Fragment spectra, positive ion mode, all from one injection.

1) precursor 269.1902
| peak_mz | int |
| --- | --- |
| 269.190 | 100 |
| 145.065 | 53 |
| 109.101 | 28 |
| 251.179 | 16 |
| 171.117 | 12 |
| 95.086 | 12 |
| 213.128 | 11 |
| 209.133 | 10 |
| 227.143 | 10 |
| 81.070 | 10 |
Assigned ions: 145.065 C10H9O+, 109.101 C8H13+. Composition C19H25O+; not identified further. Confidence 1.00. Observed at 299 s.

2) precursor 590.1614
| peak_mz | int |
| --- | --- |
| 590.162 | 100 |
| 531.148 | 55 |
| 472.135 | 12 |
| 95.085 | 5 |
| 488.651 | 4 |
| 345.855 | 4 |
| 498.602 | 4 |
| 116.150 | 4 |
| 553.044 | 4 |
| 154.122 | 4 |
Unknown. Observed at 308 s.

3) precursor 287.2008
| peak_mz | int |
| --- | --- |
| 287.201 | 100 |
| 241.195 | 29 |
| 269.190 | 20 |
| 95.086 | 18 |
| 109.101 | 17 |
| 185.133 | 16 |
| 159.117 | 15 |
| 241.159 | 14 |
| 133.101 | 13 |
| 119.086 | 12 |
Fragments: 269.190 C19H25O+, 241.195 C18H25+, 241.159 C17H21O+, 185.133 C14H17+, 109.101 C8H13+, 95.086 C7H11+. Composition C19H27O2+; not identified further. Confidence 1.00. Observed at 311 s.

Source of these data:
Source given for the study: environmental samples
MS platform: Q Exactive
Study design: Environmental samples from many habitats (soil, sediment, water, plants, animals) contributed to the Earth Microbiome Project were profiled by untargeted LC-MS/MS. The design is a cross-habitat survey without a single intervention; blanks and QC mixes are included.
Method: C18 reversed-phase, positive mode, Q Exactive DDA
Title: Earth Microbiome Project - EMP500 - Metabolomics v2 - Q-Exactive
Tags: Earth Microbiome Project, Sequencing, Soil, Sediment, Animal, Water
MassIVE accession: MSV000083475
